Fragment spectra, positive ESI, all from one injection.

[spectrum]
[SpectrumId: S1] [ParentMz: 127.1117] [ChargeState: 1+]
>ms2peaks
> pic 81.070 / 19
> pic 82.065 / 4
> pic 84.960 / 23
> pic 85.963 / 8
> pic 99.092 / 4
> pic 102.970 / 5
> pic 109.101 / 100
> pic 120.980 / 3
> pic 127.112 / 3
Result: The ion is C8H15O+. Elutes at 187 s.
Assigned peaks: 81.070 C6H9+; 109.101 C8H13+; 127.112 precursor

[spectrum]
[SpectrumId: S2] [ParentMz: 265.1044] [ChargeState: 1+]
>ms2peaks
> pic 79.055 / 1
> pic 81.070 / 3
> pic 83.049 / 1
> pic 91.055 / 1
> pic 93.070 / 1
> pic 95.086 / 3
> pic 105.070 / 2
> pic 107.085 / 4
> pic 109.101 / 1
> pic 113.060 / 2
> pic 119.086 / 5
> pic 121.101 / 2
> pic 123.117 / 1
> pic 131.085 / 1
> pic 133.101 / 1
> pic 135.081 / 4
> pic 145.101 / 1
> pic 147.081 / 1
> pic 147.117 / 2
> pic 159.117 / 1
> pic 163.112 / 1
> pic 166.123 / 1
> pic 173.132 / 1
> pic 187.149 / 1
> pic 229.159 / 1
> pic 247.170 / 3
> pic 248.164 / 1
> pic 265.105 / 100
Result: C12H18NaO5+; most likely C12H18O5 as [M+Na]+. No structure assigned. Elutes at 196 s.
Assigned peaks: 79.055 C6H7+; 81.070 C6H9+; 83.049 C5H7O+; 91.055 C7H7+; 93.070 C7H9+; 95.086 C7H11+; 105.070 C8H9+; 107.085 C8H11+; 109.101 C8H13+; 113.060 C6H9O2+; 119.086 C9H11+; 121.101 C9H13+; 123.117 C9H15+; 131.085 C10H11+; 133.101 C10H13+; 135.081 C9H11O+; 145.101 C11H13+; 147.081 C10H11O+; 147.117 C11H15+; 163.112 C11H15O+; 265.105 precursor

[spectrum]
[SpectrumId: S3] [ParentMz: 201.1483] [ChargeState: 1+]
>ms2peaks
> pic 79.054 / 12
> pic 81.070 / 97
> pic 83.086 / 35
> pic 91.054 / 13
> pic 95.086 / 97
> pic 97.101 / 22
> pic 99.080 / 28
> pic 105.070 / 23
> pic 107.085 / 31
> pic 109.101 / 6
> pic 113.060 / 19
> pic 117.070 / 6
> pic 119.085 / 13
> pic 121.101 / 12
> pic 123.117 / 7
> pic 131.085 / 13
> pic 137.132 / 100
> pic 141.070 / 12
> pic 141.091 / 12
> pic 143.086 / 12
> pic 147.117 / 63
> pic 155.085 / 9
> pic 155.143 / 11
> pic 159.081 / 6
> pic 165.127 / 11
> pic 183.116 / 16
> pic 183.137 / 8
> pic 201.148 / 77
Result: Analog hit: Brassylic acid | O=C(O)CCCCCCCCCCCC(=O)O | [M+H-H2O]+ | delta -26.0157 | -C2H2. (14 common, 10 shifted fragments) That gives C11H21O3+. The formula is firmer than the structure. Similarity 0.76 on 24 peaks. Elutes at 203 s.
Assigned peaks: 79.054 C6H7+; 81.070 C6H9+; 83.086 C6H11+; 91.054 C7H7+; 95.086 C7H11+; 97.101 C7H13+; 99.080 C6H11O+; 105.070 C8H9+; 107.085 C8H11+; 109.101 C8H13+; 117.070 C9H9+; 119.085 C9H11+; 121.101 C9H13+; 123.117 C9H15+; 131.085 C10H11+; 137.132 C10H17+; 147.117 C11H15+; 155.143 C10H19O+; 165.127 C11H17O+; 183.137 C11H19O2+; 201.148 precursor

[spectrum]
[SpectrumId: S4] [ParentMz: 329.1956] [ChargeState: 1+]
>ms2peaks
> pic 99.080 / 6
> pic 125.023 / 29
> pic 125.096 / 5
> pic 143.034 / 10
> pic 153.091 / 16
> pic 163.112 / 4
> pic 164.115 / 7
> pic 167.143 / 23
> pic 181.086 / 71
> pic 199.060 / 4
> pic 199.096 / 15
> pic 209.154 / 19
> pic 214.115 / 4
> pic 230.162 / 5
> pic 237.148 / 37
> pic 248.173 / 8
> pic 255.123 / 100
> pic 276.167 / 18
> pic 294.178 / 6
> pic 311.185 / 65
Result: The ion is C17H29O6+. Elutes at 225 s.
Assigned peaks: 99.080 C6H11O+; 125.023 C6H5O3+; 125.096 C8H13O+; 143.034 C6H7O4+; 153.091 C9H13O2+; 167.143 C11H19O+; 181.086 C10H13O3+; 199.096 C10H15O4+; 209.154 C13H21O2+; 237.148 C14H21O3+; 255.123 C13H19O5+; 311.185 C17H27O5+

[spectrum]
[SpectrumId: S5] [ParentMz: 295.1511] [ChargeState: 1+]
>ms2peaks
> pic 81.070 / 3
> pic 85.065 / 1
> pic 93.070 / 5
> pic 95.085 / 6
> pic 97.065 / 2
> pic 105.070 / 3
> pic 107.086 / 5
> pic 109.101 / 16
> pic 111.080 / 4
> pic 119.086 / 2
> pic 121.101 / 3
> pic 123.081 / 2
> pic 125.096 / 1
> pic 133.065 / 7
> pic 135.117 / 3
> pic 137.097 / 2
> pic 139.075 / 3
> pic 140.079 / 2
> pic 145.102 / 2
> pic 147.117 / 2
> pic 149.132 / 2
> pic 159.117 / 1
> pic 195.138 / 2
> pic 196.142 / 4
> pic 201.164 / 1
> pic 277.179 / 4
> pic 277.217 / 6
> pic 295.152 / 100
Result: The ion is C14H24NaO5+. Another ion of the same compound would help confirm this. Elutes at 229 s.
Assigned peaks: 81.070 C6H9+; 85.065 C5H9O+; 93.070 C7H9+; 95.085 C7H11+; 97.065 C6H9O+; 105.070 C8H9+; 107.086 C8H11+; 109.101 C8H13+; 111.080 C7H11O+; 119.086 C9H11+; 121.101 C9H13+; 123.081 C8H11O+; 125.096 C8H13O+; 133.065 C9H9O+; 135.117 C10H15+; 137.097 C9H13O+; 139.075 C8H11O2+; 145.102 C11H13+; 147.117 C11H15+; 149.132 C11H17+; 159.117 C12H15+; 195.138 C12H19O2+; 295.152 precursor

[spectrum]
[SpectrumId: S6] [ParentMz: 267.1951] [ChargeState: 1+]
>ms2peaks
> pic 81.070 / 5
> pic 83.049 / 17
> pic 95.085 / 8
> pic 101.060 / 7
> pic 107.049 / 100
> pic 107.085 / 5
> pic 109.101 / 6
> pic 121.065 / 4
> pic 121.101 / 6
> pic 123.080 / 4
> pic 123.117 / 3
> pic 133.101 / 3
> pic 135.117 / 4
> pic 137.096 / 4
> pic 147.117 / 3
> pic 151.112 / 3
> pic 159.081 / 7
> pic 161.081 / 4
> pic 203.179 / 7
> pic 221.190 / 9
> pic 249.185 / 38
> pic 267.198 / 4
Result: The ion is C16H27O3+. Elutes at 254 s.
Assigned peaks: 81.070 C6H9+; 83.049 C5H7O+; 95.085 C7H11+; 101.060 C5H9O2+; 107.049 C7H7O+; 107.085 C8H11+; 109.101 C8H13+; 121.101 C9H13+; 203.179 C15H23+; 221.190 C15H25O+; 249.185 C16H25O2+; 267.198 precursor

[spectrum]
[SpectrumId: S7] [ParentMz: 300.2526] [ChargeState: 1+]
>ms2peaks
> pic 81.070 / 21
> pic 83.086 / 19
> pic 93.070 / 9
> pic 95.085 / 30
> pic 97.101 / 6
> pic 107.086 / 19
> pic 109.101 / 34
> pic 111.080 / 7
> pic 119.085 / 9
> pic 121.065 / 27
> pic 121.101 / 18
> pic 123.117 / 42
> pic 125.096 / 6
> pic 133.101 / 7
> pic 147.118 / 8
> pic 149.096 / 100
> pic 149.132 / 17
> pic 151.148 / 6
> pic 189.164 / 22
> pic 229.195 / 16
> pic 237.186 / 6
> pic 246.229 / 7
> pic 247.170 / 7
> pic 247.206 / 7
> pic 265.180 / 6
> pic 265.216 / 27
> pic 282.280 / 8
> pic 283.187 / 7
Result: C17H34NO3+; most likely C17H30O3 as [M+NH4]+. No structure assigned. Elutes at 255 s.
Assigned peaks: 81.070 C6H9+; 83.086 C6H11+; 93.070 C7H9+; 95.085 C7H11+; 97.101 C7H13+; 107.086 C8H11+; 109.101 C8H13+; 111.080 C7H11O+; 119.085 C9H11+; 121.065 C8H9O+; 121.101 C9H13+; 123.117 C9H15+; 125.096 C8H13O+; 133.101 C10H13+; 147.118 C11H15+; 149.096 C10H13O+; 149.132 C11H17+; 151.148 C11H19+; 189.164 C14H21+; 229.195 C17H25+; 237.186 C15H25O2+; 247.206 C17H27O+; 265.216 C17H29O2+

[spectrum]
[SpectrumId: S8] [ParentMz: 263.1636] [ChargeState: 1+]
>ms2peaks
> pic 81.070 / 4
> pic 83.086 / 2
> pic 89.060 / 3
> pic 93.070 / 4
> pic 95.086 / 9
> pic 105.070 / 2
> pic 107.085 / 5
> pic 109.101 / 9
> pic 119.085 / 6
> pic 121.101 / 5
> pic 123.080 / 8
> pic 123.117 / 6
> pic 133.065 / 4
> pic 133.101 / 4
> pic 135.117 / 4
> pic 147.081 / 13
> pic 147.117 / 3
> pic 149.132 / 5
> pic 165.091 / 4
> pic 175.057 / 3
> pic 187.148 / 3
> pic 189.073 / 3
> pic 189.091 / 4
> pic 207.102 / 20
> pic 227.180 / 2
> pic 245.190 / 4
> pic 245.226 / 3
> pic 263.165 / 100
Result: C16H23O3+; most likely C16H22O3 as [M+H]+. No structure assigned. Elutes at 261 s.
Assigned peaks: 81.070 C6H9+; 83.086 C6H11+; 93.070 C7H9+; 95.086 C7H11+; 105.070 C8H9+; 107.085 C8H11+; 109.101 C8H13+; 119.085 C9H11+; 121.101 C9H13+; 123.080 C8H11O+; 123.117 C9H15+; 133.065 C9H9O+; 133.101 C10H13+; 135.117 C10H15+; 147.081 C10H11O+; 147.117 C11H15+; 149.132 C11H17+; 165.091 C10H13O2+; 187.148 C14H19+; 189.091 C12H13O2+; 207.102 C12H15O3+; 263.165 precursor

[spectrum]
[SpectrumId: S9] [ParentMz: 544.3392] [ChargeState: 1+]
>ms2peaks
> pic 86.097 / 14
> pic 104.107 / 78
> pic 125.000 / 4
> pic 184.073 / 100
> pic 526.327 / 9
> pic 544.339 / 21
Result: Lipid: LPC 20:4 (C28H50NO7P, [M+H]+). Elutes at 293 s.
Assigned peaks: 86.097 C5H12N+; 104.107 C5H14NO+; 125.000 C2H6O4P+; 184.073 C5H15NO4P+; 526.327 C28H49NO6P+; 544.339 precursor

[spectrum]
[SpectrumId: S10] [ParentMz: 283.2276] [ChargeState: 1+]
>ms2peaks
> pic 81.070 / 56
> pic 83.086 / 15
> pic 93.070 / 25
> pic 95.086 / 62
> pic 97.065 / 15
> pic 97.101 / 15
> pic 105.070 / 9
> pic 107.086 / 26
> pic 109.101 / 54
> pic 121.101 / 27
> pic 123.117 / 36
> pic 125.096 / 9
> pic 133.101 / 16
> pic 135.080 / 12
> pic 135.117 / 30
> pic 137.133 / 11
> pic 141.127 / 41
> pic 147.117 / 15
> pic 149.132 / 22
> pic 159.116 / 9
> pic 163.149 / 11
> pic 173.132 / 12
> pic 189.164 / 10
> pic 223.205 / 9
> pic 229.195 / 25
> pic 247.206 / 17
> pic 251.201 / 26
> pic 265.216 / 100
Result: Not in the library, but it fragments like FA 18:2;O offset by -14.0157 = -CH2. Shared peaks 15, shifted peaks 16. Likely C17H30O3, observed as [M+H]+. The formula is firmer than the structure. Elutes at 302 s.
Assigned peaks: 81.070 C6H9+; 83.086 C6H11+; 93.070 C7H9+; 95.086 C7H11+; 97.065 C6H9O+; 97.101 C7H13+; 105.070 C8H9+; 107.086 C8H11+; 109.101 C8H13+; 121.101 C9H13+; 123.117 C9H15+; 125.096 C8H13O+; 133.101 C10H13+; 135.117 C10H15+; 137.133 C10H17+; 147.117 C11H15+; 149.132 C11H17+; 163.149 C12H19+; 229.195 C17H25+; 247.206 C17H27O+; 265.216 C17H29O2+

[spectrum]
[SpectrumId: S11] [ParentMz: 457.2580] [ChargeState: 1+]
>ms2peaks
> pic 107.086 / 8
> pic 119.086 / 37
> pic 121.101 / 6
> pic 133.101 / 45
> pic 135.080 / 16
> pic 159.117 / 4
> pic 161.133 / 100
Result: Tentative composition C27H37O6+. Another ion of the same compound would help confirm this. Elutes at 306 s.
Assigned peaks: 107.086 C8H11+; 119.086 C9H11+; 121.101 C9H13+; 133.101 C10H13+; 135.080 C9H11O+; 159.117 C12H15+; 161.133 C12H17+

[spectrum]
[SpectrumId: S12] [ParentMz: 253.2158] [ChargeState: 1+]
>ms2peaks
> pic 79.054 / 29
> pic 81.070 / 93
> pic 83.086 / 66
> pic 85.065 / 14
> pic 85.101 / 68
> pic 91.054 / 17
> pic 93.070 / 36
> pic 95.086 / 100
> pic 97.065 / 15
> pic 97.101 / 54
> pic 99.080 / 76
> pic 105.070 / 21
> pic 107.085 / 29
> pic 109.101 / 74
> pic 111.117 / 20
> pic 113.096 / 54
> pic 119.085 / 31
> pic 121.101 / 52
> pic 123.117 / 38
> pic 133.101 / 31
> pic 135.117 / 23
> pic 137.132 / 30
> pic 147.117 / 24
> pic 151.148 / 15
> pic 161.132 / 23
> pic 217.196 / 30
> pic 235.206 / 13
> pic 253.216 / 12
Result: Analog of FA 20:2; mass difference -56.0626, -C4H8. (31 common, 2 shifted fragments) Ion C16H29O2+, neutral C16H28O2. Likely change: C4H8 fewer (shorter chain). The formula is firmer than the structure. Elutes at 311 s.
Assigned peaks: 79.054 C6H7+; 81.070 C6H9+; 83.086 C6H11+; 85.065 C5H9O+; 85.101 C6H13+; 91.054 C7H7+; 93.070 C7H9+; 95.086 C7H11+; 97.065 C6H9O+; 97.101 C7H13+; 99.080 C6H11O+; 105.070 C8H9+; 107.085 C8H11+; 109.101 C8H13+; 111.117 C8H15+; 119.085 C9H11+; 121.101 C9H13+; 123.117 C9H15+; 133.101 C10H13+; 135.117 C10H15+; 137.132 C10H17+; 151.148 C11H19+; 217.196 C16H25+; 235.206 C16H27O+; 253.216 precursor

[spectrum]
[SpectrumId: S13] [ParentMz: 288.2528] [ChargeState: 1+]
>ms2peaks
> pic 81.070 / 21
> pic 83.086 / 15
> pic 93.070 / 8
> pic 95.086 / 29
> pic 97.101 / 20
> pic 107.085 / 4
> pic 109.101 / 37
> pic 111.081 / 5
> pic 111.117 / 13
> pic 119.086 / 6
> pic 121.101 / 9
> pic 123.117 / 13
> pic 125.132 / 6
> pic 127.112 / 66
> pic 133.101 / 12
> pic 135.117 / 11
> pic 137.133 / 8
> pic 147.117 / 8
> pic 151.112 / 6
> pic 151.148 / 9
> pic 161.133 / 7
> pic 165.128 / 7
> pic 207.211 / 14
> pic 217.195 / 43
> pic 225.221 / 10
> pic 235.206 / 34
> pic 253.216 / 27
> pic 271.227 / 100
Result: C16H34NO3+; most likely C16H30O3 as [M+NH4]+. No structure assigned. Elutes at 315 s.
Assigned peaks: 81.070 C6H9+; 83.086 C6H11+; 93.070 C7H9+; 95.086 C7H11+; 97.101 C7H13+; 107.085 C8H11+; 109.101 C8H13+; 111.081 C7H11O+; 111.117 C8H15+; 119.086 C9H11+; 121.101 C9H13+; 123.117 C9H15+; 125.132 C9H17+; 127.112 C8H15O+; 133.101 C10H13+; 135.117 C10H15+; 137.133 C10H17+; 147.117 C11H15+; 151.112 C10H15O+; 151.148 C11H19+; 207.211 C15H27+; 217.195 C16H25+; 225.221 C15H29O+; 235.206 C16H27O+; 253.216 C16H29O2+; 271.227 C16H31O3+

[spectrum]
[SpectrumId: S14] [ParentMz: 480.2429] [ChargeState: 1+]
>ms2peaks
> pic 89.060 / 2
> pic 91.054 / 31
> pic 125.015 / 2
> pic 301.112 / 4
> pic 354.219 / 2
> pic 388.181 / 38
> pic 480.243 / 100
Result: No confident match or formula. Elutes at 325 s.

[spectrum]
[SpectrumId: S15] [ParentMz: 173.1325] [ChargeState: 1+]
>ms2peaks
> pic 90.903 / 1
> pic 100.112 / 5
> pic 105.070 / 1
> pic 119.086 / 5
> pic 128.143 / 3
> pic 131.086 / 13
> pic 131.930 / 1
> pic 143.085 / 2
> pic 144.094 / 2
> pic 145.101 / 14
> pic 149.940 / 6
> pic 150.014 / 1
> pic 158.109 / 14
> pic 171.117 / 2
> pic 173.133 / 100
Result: The ion is C13H17+. Elutes at 333 s.
Assigned peaks: 105.070 C8H9+; 119.086 C9H11+; 131.086 C10H11+; 143.085 C11H11+; 144.094 C11H12+•; 145.101 C11H13+; 158.109 C12H14+•; 173.133 precursor

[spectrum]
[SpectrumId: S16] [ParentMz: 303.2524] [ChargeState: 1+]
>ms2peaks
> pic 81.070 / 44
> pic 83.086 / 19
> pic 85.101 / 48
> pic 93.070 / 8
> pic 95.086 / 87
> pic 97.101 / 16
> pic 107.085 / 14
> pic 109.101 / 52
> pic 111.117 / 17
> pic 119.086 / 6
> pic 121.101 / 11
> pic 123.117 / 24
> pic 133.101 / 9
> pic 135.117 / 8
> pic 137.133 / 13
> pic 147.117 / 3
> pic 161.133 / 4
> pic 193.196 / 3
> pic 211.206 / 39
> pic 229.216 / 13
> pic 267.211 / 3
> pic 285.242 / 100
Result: Level 3: C17H34O4 | [M+H]+ | MG 14:0 or isomer. Class: monoacylglycerol. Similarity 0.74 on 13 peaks. Elutes at 342 s.
Assigned peaks: 81.070 C6H9+; 83.086 C6H11+; 85.101 C6H13+; 95.086 C7H11+; 97.101 C7H13+; 109.101 C8H13+; 111.117 C8H15+; 123.117 C9H15+; 137.133 C10H17+; 211.206 C14H27O+; 229.216 C14H29O2+; 285.242 C17H33O3+

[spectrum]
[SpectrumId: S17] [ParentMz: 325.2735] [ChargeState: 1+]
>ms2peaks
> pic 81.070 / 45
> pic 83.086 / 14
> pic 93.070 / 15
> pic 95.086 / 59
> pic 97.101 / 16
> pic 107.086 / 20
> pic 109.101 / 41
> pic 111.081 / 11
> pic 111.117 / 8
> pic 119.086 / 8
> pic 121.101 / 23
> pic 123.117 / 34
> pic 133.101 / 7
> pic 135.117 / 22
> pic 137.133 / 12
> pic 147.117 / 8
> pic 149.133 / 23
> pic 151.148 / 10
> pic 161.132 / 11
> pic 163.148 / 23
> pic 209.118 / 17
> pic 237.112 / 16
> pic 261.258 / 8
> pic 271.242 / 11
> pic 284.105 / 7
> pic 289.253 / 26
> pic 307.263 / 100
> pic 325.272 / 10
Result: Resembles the [M+H]+ spectrum of FA 20:2 (m/z 309.2788); the precursor differs by +O. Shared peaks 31, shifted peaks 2. That gives C20H36O3 ([M+H]+). Probably an extra oxygen (hydroxylated or oxidized form); the site is not known. Treat the relationship as a lead only. Elutes at 342 s.
Assigned peaks: 81.070 C6H9+; 83.086 C6H11+; 93.070 C7H9+; 95.086 C7H11+; 97.101 C7H13+; 107.086 C8H11+; 109.101 C8H13+; 111.081 C7H11O+; 111.117 C8H15+; 119.086 C9H11+; 121.101 C9H13+; 123.117 C9H15+; 133.101 C10H13+; 135.117 C10H15+; 137.133 C10H17+; 147.117 C11H15+; 149.133 C11H17+; 151.148 C11H19+; 161.132 C12H17+; 163.148 C12H19+; 289.253 C20H33O+; 307.263 C20H35O2+; 325.272 precursor

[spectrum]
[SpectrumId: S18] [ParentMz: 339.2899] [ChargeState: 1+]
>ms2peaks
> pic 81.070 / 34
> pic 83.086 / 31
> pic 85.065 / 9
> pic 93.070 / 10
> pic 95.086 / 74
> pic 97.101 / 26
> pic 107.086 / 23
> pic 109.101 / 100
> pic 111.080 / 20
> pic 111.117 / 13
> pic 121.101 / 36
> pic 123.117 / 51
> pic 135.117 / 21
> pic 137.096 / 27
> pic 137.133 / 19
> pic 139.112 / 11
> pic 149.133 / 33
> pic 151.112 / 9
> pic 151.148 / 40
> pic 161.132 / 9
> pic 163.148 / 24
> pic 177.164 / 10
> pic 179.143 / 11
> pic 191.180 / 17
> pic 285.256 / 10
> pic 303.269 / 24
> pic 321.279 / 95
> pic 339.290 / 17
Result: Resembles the [M+H]+ spectrum of FA 18:2 (m/z 281.2475); the precursor differs by +C3H6O. 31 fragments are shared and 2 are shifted. So [M+H]+ of C21H38O3. Treat the relationship as a lead only. Elutes at 348 s.
Assigned peaks: 81.070 C6H9+; 83.086 C6H11+; 93.070 C7H9+; 95.086 C7H11+; 97.101 C7H13+; 107.086 C8H11+; 109.101 C8H13+; 111.080 C7H11O+; 111.117 C8H15+; 121.101 C9H13+; 123.117 C9H15+; 135.117 C10H15+; 137.096 C9H13O+; 137.133 C10H17+; 139.112 C9H15O+; 149.133 C11H17+; 151.112 C10H15O+; 151.148 C11H19+; 161.132 C12H17+; 163.148 C12H19+; 179.143 C12H19O+; 303.269 C21H35O+; 321.279 C21H37O2+; 339.290 precursor

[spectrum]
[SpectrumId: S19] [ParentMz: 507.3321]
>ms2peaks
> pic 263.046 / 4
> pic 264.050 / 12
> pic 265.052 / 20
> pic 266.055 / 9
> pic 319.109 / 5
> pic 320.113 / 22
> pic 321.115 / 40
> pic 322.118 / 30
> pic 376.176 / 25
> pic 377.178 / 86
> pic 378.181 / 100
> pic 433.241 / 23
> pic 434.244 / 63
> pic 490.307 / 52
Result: No annotation. Elutes at 352 s.

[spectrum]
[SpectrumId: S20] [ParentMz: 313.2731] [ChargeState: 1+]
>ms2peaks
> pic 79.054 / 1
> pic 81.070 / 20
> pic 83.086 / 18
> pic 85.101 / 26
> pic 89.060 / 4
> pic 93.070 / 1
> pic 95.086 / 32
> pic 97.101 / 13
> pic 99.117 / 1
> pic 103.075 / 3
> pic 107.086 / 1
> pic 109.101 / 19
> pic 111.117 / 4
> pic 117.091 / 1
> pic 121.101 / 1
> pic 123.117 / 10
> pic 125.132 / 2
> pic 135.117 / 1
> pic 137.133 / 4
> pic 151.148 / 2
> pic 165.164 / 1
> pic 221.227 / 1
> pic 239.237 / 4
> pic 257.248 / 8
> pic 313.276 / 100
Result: Unknown. Elutes at 377 s.

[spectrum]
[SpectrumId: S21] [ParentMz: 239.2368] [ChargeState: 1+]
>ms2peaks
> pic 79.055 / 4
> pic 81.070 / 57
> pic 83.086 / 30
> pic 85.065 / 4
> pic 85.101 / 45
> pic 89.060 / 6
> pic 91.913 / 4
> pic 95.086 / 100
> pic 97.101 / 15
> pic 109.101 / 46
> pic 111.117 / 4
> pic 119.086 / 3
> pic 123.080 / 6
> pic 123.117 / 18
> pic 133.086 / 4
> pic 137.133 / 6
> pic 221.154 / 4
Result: The ion is C16H31O+. Likely class: Fatty Acyls. Elutes at 379 s.
Assigned peaks: 79.055 C6H7+; 81.070 C6H9+; 83.086 C6H11+; 85.065 C5H9O+; 85.101 C6H13+; 95.086 C7H11+; 97.101 C7H13+; 109.101 C8H13+; 123.117 C9H15+; 137.133 C10H17+

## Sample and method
Organism: Homo sapiens
Acquired on: Q Exactive
Material: tooth powder
Clinical group: no disease reported
Extract: methanol-water (1:1)
Method: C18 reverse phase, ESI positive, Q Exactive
Title: phase2 1000 teeth
Keywords: Teeth, Stains
Repository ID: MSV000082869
